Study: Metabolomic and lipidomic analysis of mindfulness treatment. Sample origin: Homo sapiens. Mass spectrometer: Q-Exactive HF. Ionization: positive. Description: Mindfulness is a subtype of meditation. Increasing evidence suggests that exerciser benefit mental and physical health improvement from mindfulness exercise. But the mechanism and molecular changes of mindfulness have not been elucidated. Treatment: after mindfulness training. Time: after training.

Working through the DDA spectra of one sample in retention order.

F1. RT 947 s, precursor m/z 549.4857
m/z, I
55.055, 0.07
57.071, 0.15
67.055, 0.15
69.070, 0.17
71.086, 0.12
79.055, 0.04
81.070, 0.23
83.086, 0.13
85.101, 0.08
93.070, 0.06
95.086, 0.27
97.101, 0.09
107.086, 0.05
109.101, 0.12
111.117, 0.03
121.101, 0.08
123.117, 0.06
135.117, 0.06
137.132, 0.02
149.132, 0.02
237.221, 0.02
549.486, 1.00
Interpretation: Composition C35H65O4+; not identified further.
Annotated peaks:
55.055: C4H7+
57.071: C4H9+
67.055: C5H7+
69.070: C5H9+
71.086: C5H11+
79.055: C6H7+
81.070: C6H9+
83.086: C6H11+
85.101: C6H13+
93.070: C7H9+
95.086: C7H11+
97.101: C7H13+
107.086: C8H11+
109.101: C8H13+
111.117: C8H15+
121.101: C9H13+
123.117: C9H15+
135.117: C10H15+
137.132: C10H17+
149.132: C11H17+
237.221: C16H29O+
549.486: C35H65O4+ precursor

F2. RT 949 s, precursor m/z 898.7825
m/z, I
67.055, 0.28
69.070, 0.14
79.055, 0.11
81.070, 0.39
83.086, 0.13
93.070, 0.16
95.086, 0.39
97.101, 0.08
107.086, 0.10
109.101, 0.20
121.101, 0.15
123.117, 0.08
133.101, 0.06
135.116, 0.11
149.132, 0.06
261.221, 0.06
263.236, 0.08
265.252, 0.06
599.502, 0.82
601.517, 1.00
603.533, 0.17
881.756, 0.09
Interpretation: Lipid: TG 54:5 (C57H100O6, [M+NH4]+).
Annotated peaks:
67.055: C5H7+
69.070: C5H9+
79.055: C6H7+
81.070: C6H9+
83.086: C6H11+
93.070: C7H9+
95.086: C7H11+
97.101: C7H13+
107.086: C8H11+
109.101: C8H13+
121.101: C9H13+
123.117: C9H15+
133.101: C10H13+
135.116: C10H15+
149.132: C11H17+
261.221: C18H29O+
265.252: C18H33O+
599.502: C39H67O4+
601.517: C39H69O4+
603.533: C39H71O4+
881.756: C57H101O6+ (NH3 lost)

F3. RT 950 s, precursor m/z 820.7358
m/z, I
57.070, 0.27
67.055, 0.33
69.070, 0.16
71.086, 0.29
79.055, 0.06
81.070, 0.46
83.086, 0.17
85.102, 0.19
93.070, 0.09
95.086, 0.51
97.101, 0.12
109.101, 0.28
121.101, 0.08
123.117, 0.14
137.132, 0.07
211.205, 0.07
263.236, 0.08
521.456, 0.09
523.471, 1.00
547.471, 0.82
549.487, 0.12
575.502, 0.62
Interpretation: Level 3: TG 48:2 | C51H94O6 | [M+NH4]+.
Annotated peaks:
57.070: C4H9+
67.055: C5H7+
69.070: C5H9+
71.086: C5H11+
79.055: C6H7+
81.070: C6H9+
83.086: C6H11+
85.102: C6H13+
93.070: C7H9+
95.086: C7H11+
97.101: C7H13+
109.101: C8H13+
121.101: C9H13+
123.117: C9H15+
137.132: C10H17+
211.205: C14H27O+
263.236: C18H31O+
521.456: C33H61O4+
523.471: C33H63O4+
547.471: C35H63O4+
549.487: C35H65O4+
575.502: C37H67O4+

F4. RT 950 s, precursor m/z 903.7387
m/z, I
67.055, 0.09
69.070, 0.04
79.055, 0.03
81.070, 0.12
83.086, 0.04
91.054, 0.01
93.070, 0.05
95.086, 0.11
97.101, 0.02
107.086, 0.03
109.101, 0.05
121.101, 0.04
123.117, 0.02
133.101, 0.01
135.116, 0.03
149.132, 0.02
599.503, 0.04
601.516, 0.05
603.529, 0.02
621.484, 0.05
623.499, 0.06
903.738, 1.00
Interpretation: Ion C57H100NaO6+, likely [M+Na]+ of C57H100O6; structure open. Likely class: Glycerolipids.
Annotated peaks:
67.055: C5H7+
69.070: C5H9+
79.055: C6H7+
81.070: C6H9+
83.086: C6H11+
91.054: C7H7+
93.070: C7H9+
95.086: C7H11+
97.101: C7H13+
107.086: C8H11+
109.101: C8H13+
121.101: C9H13+
123.117: C9H15+
133.101: C10H13+
135.116: C10H15+
149.132: C11H17+
601.516: C37H70NaO4+
621.484: C39H66NaO4+
623.499: C39H68NaO4+
903.738: C57H100NaO6+ precursor

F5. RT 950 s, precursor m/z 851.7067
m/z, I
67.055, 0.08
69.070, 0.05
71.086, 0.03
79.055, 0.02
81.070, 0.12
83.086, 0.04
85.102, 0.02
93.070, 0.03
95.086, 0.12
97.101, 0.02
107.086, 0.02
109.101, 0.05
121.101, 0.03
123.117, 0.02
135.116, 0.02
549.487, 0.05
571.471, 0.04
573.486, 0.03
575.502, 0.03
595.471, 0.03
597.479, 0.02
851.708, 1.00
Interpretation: Ion C53H96NaO6+, likely [M+Na]+ of C53H96O6; structure open. Likely class: Glycerolipids.
Annotated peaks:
67.055: C5H7+
69.070: C5H9+
71.086: C5H11+
79.055: C6H7+
81.070: C6H9+
83.086: C6H11+
85.102: C6H13+
93.070: C7H9+
95.086: C7H11+
97.101: C7H13+
107.086: C8H11+
109.101: C8H13+
121.101: C9H13+
123.117: C9H15+
135.116: C10H15+
595.471: C37H64NaO4+
851.708: C53H96NaO6+ precursor

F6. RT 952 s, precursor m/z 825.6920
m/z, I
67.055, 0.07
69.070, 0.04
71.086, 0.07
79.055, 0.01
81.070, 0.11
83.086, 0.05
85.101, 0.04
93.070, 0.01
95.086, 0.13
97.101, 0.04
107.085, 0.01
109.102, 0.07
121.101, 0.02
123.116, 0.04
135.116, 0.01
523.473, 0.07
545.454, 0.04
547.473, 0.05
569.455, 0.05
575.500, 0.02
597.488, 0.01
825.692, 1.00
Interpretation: Ion C51H94NaO6+, likely [M+Na]+ of C51H94O6; structure open.
Annotated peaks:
67.055: C5H7+
69.070: C5H9+
71.086: C5H11+
79.055: C6H7+
81.070: C6H9+
83.086: C6H11+
85.101: C6H13+
93.070: C7H9+
95.086: C7H11+
97.101: C7H13+
107.085: C8H11+
109.102: C8H13+
121.101: C9H13+
123.116: C9H15+
135.116: C10H15+
523.473: C33H63O4+
545.454: C33H62NaO4+
547.473: C35H63O4+
569.455: C35H62NaO4+
575.500: C35H68NaO4+
597.488: C37H66NaO4+
825.692: C51H94NaO6+ precursor

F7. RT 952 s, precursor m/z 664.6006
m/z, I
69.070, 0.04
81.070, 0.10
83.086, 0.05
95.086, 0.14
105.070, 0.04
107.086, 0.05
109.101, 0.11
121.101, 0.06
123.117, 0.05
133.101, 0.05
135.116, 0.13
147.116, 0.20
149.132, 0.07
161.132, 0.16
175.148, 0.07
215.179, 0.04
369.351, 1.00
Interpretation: CE 18:3, C45H74O2, [M+NH4]+; cholesteryl ester by its class-specific fragments. The chain is known only by its carbons and double bonds.
Annotated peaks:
69.070: C5H9+
81.070: C6H9+
83.086: C6H11+
95.086: C7H11+
105.070: C8H9+
107.086: C8H11+
109.101: C8H13+
121.101: C9H13+
123.117: C9H15+
133.101: C10H13+
135.116: C10H15+
147.116: C11H15+
149.132: C11H17+
161.132: C12H17+
175.148: C13H19+
215.179: C16H23+
369.351: C27H45+

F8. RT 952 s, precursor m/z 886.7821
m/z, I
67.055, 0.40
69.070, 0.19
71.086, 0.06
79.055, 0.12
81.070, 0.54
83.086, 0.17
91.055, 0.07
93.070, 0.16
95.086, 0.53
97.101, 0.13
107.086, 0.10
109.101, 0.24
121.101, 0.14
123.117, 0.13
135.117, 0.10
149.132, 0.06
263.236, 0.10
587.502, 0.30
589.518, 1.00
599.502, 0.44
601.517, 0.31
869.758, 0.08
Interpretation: Level 3: TG 53:4 | C56H100O6 | [M+NH4]+.
Annotated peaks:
67.055: C5H7+
69.070: C5H9+
71.086: C5H11+
79.055: C6H7+
81.070: C6H9+
83.086: C6H11+
91.055: C7H7+
93.070: C7H9+
95.086: C7H11+
97.101: C7H13+
107.086: C8H11+
109.101: C8H13+
121.101: C9H13+
123.117: C9H15+
135.117: C10H15+
149.132: C11H17+
263.236: C18H31O+
587.502: C38H67O4+
589.518: C38H69O4+
599.502: C39H67O4+
601.517: C39H69O4+
869.758: C56H101O6+ (NH3 lost)

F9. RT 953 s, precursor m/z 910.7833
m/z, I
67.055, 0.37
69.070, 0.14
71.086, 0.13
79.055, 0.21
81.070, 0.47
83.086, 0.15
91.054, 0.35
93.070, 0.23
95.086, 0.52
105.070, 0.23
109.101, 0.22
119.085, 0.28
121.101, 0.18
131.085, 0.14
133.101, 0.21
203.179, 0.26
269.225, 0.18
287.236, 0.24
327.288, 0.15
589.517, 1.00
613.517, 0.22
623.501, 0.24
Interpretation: Level 3: TG 55:6 | C58H100O6 | [M+NH4]+.
Annotated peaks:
67.055: C5H7+
69.070: C5H9+
71.086: C5H11+
79.055: C6H7+
81.070: C6H9+
83.086: C6H11+
91.054: C7H7+
93.070: C7H9+
95.086: C7H11+
105.070: C8H9+
109.101: C8H13+
119.085: C9H11+
121.101: C9H13+
131.085: C10H11+
133.101: C10H13+
203.179: C15H23+
269.225: C20H29+
287.236: C20H31O+
589.517: C38H69O4+
613.517: C40H69O4+

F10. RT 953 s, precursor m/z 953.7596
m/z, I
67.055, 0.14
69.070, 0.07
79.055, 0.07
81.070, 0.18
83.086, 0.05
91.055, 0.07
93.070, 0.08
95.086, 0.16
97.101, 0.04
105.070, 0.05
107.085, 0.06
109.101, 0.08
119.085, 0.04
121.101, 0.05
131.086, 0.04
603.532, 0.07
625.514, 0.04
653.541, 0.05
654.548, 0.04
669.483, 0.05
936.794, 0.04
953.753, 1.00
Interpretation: Best ion formula, uncertain: C61H102NaO6+.
Annotated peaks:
67.055: C5H7+
69.070: C5H9+
79.055: C6H7+
81.070: C6H9+
83.086: C6H11+
91.055: C7H7+
93.070: C7H9+
95.086: C7H11+
97.101: C7H13+
105.070: C8H9+
107.085: C8H11+
109.101: C8H13+
119.085: C9H11+
121.101: C9H13+
131.086: C10H11+
603.532: C37H72NaO4+
953.753: C61H102NaO6+ precursor

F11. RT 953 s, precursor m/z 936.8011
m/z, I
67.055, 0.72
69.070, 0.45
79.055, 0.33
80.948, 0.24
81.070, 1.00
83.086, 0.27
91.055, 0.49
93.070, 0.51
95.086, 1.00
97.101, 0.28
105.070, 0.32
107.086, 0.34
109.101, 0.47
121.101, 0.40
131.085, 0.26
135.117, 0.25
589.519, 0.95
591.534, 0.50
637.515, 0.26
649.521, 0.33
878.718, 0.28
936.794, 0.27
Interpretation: Lipid: TG 57:7 (C60H102O6, [M+NH4]+).
Annotated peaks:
67.055: C5H7+
69.070: C5H9+
79.055: C6H7+
81.070: C6H9+
83.086: C6H11+
91.055: C7H7+
93.070: C7H9+
95.086: C7H11+
97.101: C7H13+
105.070: C8H9+
107.086: C8H11+
109.101: C8H13+
121.101: C9H13+
131.085: C10H11+
135.117: C10H15+
589.519: C38H69O4+
591.534: C38H71O4+
649.521: C43H69O4+
936.794: C60H106NO6+ precursor

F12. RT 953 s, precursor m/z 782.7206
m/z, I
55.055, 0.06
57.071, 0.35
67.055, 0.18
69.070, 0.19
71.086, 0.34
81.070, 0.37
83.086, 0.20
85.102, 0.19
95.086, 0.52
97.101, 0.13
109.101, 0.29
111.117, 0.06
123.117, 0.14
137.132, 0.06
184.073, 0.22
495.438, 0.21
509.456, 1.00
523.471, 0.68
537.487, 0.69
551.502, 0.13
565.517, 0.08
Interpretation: Lipid: TG 45:0 (C48H92O6, [M+NH4]+).
Annotated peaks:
55.055: C4H7+
57.071: C4H9+
67.055: C5H7+
69.070: C5H9+
71.086: C5H11+
81.070: C6H9+
83.086: C6H11+
85.102: C6H13+
95.086: C7H11+
97.101: C7H13+
109.101: C8H13+
111.117: C8H15+
123.117: C9H15+
137.132: C10H17+
509.456: C32H61O4+
523.471: C33H63O4+
537.487: C34H65O4+
551.502: C35H67O4+

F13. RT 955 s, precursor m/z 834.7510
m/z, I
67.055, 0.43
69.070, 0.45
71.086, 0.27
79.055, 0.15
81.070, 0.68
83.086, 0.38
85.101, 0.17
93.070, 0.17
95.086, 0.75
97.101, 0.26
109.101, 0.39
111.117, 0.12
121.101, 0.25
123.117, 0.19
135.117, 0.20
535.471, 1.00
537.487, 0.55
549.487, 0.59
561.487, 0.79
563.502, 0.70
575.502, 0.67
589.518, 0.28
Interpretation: [M+NH4]+ of TG 49:2, C52H96O6 (rule-based lipid annotation). Sum composition; the individual chains are not resolved.
Annotated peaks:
67.055: C5H7+
69.070: C5H9+
71.086: C5H11+
79.055: C6H7+
81.070: C6H9+
83.086: C6H11+
85.101: C6H13+
93.070: C7H9+
95.086: C7H11+
97.101: C7H13+
109.101: C8H13+
111.117: C8H15+
121.101: C9H13+
123.117: C9H15+
135.117: C10H15+
535.471: C34H63O4+
537.487: C34H65O4+
549.487: C35H65O4+
561.487: C36H65O4+
563.502: C36H67O4+
575.502: C37H67O4+
589.518: C38H69O4+

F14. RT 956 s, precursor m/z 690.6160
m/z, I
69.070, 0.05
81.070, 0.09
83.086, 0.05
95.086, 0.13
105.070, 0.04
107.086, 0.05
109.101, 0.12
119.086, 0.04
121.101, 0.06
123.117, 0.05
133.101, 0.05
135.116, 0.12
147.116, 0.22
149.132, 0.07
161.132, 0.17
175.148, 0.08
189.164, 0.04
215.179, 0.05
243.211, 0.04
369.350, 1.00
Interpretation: CE 20:4, C47H76O2, [M+NH4]+; cholesteryl ester by its class-specific fragments. The chain is known only by its carbons and double bonds.
Annotated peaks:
69.070: C5H9+
81.070: C6H9+
83.086: C6H11+
95.086: C7H11+
105.070: C8H9+
107.086: C8H11+
109.101: C8H13+
119.086: C9H11+
121.101: C9H13+
123.117: C9H15+
133.101: C10H13+
135.116: C10H15+
147.116: C11H15+
149.132: C11H17+
161.132: C12H17+
175.148: C13H19+
189.164: C14H21+
215.179: C16H23+
243.211: C18H27+
369.350: C27H45+

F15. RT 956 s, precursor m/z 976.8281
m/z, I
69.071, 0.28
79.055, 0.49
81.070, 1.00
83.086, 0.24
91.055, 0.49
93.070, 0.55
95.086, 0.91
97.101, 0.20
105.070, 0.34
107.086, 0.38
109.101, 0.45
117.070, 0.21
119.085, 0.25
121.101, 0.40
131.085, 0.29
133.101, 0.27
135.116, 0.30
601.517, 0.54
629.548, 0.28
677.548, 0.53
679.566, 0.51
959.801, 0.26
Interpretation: triacylglycerol; TG 60:8; C63H106O6; [M+NH4]+.
Annotated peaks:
69.071: C5H9+
79.055: C6H7+
81.070: C6H9+
83.086: C6H11+
91.055: C7H7+
93.070: C7H9+
95.086: C7H11+
97.101: C7H13+
105.070: C8H9+
107.086: C8H11+
109.101: C8H13+
117.070: C9H9+
119.085: C9H11+
121.101: C9H13+
131.085: C10H11+
133.101: C10H13+
135.116: C10H15+
601.517: C39H69O4+
677.548: C45H73O4+
679.566: C45H75O4+

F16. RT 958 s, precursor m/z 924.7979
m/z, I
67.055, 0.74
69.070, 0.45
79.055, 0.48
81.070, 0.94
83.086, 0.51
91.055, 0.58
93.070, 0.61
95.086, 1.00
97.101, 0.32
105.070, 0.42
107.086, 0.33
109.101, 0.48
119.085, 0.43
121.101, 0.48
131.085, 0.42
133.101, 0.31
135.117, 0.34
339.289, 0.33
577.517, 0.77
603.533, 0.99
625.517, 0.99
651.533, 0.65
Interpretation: triacylglycerol; TG 56:6; C59H102O6; [M+NH4]+.
Annotated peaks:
67.055: C5H7+
69.070: C5H9+
79.055: C6H7+
81.070: C6H9+
83.086: C6H11+
91.055: C7H7+
93.070: C7H9+
95.086: C7H11+
97.101: C7H13+
105.070: C8H9+
107.086: C8H11+
109.101: C8H13+
119.085: C9H11+
121.101: C9H13+
131.085: C10H11+
133.101: C10H13+
135.117: C10H15+
339.289: C21H39O3+
577.517: C37H69O4+
603.533: C39H71O4+
625.517: C41H69O4+
651.533: C43H71O4+

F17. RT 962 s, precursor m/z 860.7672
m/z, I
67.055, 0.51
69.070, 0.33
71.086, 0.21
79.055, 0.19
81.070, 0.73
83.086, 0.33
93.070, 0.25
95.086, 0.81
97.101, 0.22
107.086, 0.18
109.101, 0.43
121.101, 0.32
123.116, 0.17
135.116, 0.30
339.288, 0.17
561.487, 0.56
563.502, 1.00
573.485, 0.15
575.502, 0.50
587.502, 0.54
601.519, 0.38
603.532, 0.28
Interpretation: triacylglycerol; TG 51:3; C54H98O6; [M+NH4]+.
Annotated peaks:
67.055: C5H7+
69.070: C5H9+
71.086: C5H11+
79.055: C6H7+
81.070: C6H9+
83.086: C6H11+
93.070: C7H9+
95.086: C7H11+
97.101: C7H13+
107.086: C8H11+
109.101: C8H13+
121.101: C9H13+
123.116: C9H15+
135.116: C10H15+
561.487: C36H65O4+
563.502: C36H67O4+
575.502: C37H67O4+
587.502: C38H67O4+
601.519: C39H69O4+

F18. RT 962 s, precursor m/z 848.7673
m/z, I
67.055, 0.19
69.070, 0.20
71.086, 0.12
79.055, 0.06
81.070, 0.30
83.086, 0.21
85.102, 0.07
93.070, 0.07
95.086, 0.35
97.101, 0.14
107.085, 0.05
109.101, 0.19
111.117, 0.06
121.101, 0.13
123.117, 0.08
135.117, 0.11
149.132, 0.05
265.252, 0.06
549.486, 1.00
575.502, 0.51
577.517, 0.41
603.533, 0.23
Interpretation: Level 3: TG 50:2 | C53H98O6 | [M+NH4]+.
Annotated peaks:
67.055: C5H7+
69.070: C5H9+
71.086: C5H11+
79.055: C6H7+
81.070: C6H9+
83.086: C6H11+
85.102: C6H13+
93.070: C7H9+
95.086: C7H11+
97.101: C7H13+
107.085: C8H11+
109.101: C8H13+
111.117: C8H15+
121.101: C9H13+
123.117: C9H15+
135.117: C10H15+
149.132: C11H17+
265.252: C18H33O+
549.486: C35H65O4+
575.502: C37H67O4+
577.517: C37H69O4+
603.533: C39H71O4+

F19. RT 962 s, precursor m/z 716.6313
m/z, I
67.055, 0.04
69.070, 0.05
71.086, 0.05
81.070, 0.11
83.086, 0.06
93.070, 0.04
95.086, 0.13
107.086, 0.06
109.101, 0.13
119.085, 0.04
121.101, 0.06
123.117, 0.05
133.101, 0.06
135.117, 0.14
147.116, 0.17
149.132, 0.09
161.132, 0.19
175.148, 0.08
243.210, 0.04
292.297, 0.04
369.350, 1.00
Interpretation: Fragments are those of a cholesteryl ester. Mass fits CE 22:5, C49H78O2, as [M+NH4]+. The chain is known only by its carbons and double bonds.
Annotated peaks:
67.055: C5H7+
69.070: C5H9+
71.086: C5H11+
81.070: C6H9+
83.086: C6H11+
93.070: C7H9+
95.086: C7H11+
107.086: C8H11+
109.101: C8H13+
119.085: C9H11+
121.101: C9H13+
123.117: C9H15+
133.101: C10H13+
135.117: C10H15+
147.116: C11H15+
149.132: C11H17+
161.132: C12H17+
175.148: C13H19+
369.350: C27H45+

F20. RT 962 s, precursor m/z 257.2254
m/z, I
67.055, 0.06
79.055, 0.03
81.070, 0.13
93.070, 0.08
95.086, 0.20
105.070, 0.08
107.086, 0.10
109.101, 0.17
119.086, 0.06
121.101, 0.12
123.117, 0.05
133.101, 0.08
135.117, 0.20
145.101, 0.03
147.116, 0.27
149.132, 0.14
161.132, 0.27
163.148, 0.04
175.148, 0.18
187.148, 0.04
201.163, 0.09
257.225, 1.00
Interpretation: Composition C19H29+; not identified further. Likely class: Steroids and steroid derivatives.
Candidates, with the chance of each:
Androstane-3,17-diol, CC12CCC3C(CCC4CC(O)CCC43C)C1CCC2O as [M+H-2H2O]+, p=17%
CC12CCCC1C1CC=C3CC(O)CCC3(C)C1CC2 as [M+H-H2O]+, p=9%
CC12CCCC=C1CCC1C2CCC2(C)C(O)CCC12 as [M+H-H2O]+, p=9%
none of these, p=65%
Annotated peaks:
67.055: C5H7+ (C14H22 lost)
79.055: C6H7+ (C13H22 lost)
81.070: C6H9+ (C13H20 lost)
93.070: C7H9+ (C12H20 lost)
95.086: C7H11+ (C12H18 lost)
105.070: C8H9+ (C11H20 lost)
107.086: C8H11+ (C11H18 lost)
109.101: C8H13+ (C11H16 lost)
119.086: C9H11+ (C10H18 lost)
121.101: C9H13+ (C10H16 lost)
123.117: C9H15+ (C10H14 lost)
133.101: C10H13+ (C9H16 lost)
135.117: C10H15+ (C9H14 lost)
145.101: C11H13+ (C8H16 lost)
147.116: C11H15+ (C8H14 lost)
149.132: C11H17+ (C8H12 lost)
161.132: C12H17+ (C7H12 lost)
163.148: C12H19+ (C7H10 lost)
175.148: C13H19+ (C6H10 lost)
187.148: C14H19+ (C5H10 lost)
201.163: C15H21+ (C4H8 lost)
257.225: C19H29+ precursor

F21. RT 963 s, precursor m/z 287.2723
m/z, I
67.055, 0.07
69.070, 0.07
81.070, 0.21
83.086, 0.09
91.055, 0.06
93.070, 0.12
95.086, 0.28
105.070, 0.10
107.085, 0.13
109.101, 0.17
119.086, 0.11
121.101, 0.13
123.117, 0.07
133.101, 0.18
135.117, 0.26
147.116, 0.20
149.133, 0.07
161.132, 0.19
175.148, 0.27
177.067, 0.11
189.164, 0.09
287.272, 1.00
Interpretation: Composition C21H35+; not identified further.
Annotated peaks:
67.055: C5H7+
69.070: C5H9+
81.070: C6H9+
83.086: C6H11+
91.055: C7H7+ (C14H28 lost)
93.070: C7H9+ (C14H26 lost)
95.086: C7H11+ (C14H24 lost)
105.070: C8H9+ (C13H26 lost)
107.085: C8H11+ (C13H24 lost)
109.101: C8H13+ (C13H22 lost)
119.086: C9H11+ (C12H24 lost)
121.101: C9H13+ (C12H22 lost)
123.117: C9H15+ (C12H20 lost)
133.101: C10H13+ (C11H22 lost)
135.117: C10H15+ (C11H20 lost)
147.116: C11H15+ (C10H20 lost)
149.133: C11H17+ (C10H18 lost)
161.132: C12H17+ (C9H18 lost)
175.148: C13H19+ (C8H16 lost)
189.164: C14H21+ (C7H14 lost)
287.272: C21H35+ precursor

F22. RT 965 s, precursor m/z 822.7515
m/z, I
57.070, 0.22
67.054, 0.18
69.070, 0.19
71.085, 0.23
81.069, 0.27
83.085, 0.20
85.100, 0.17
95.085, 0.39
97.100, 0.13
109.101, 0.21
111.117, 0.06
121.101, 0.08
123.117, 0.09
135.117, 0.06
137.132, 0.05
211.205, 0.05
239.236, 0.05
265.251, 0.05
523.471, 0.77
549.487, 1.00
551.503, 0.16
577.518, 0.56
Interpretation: [M+NH4]+ of TG 48:1, C51H96O6 (rule-based lipid annotation).
Annotated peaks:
57.070: C4H9+
67.054: C5H7+
69.070: C5H9+
71.085: C5H11+
81.069: C6H9+
83.085: C6H11+
85.100: C6H13+
109.101: C8H13+
111.117: C8H15+
121.101: C9H13+
123.117: C9H15+
135.117: C10H15+
137.132: C10H17+
211.205: C14H27O+
239.236: C16H31O+
523.471: C33H63O4+
549.487: C35H65O4+
551.503: C35H67O4+
577.518: C37H69O4+

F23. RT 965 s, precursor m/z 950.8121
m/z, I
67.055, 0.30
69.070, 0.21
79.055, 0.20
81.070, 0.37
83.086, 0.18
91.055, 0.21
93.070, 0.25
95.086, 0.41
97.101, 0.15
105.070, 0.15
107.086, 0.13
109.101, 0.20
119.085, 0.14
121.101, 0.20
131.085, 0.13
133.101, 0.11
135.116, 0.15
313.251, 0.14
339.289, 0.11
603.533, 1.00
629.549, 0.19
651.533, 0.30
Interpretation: Lipid: TG 58:7 (C61H104O6, [M+NH4]+).
Annotated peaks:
67.055: C5H7+
69.070: C5H9+
79.055: C6H7+
81.070: C6H9+
83.086: C6H11+
91.055: C7H7+
93.070: C7H9+
95.086: C7H11+
97.101: C7H13+
105.070: C8H9+
107.086: C8H11+
109.101: C8H13+
119.085: C9H11+
121.101: C9H13+
131.085: C10H11+
133.101: C10H13+
135.116: C10H15+
339.289: C21H39O3+
603.533: C39H71O4+
629.549: C41H73O4+
651.533: C43H71O4+

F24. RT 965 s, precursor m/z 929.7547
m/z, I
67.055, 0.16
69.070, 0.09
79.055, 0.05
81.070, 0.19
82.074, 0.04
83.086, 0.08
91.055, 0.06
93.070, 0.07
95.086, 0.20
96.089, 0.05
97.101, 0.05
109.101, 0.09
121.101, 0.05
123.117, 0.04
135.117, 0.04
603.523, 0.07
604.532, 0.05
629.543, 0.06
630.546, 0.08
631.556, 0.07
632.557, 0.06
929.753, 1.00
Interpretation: Best ion formula, uncertain: C59H102NaO6+.
Annotated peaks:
67.055: C5H7+
69.070: C5H9+
79.055: C6H7+
81.070: C6H9+
83.086: C6H11+
91.055: C7H7+
93.070: C7H9+
95.086: C7H11+
97.101: C7H13+
109.101: C8H13+
121.101: C9H13+
123.117: C9H15+
135.117: C10H15+
929.753: C59H102NaO6+ precursor

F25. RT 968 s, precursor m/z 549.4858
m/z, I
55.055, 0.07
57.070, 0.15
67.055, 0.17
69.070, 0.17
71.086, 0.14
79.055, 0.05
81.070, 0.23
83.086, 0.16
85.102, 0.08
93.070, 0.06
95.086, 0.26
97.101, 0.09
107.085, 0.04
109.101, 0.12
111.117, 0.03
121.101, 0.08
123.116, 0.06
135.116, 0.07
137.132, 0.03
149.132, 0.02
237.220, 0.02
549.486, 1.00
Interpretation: Composition C35H65O4+; not identified further. Likely class: Glycerolipids.
Annotated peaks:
55.055: C4H7+
57.070: C4H9+
67.055: C5H7+
69.070: C5H9+
71.086: C5H11+
79.055: C6H7+
81.070: C6H9+
83.086: C6H11+
85.102: C6H13+
93.070: C7H9+
95.086: C7H11+
97.101: C7H13+
107.085: C8H11+
109.101: C8H13+
111.117: C8H15+
121.101: C9H13+
123.116: C9H15+
135.116: C10H15+
137.132: C10H17+
149.132: C11H17+
549.486: C35H65O4+ precursor
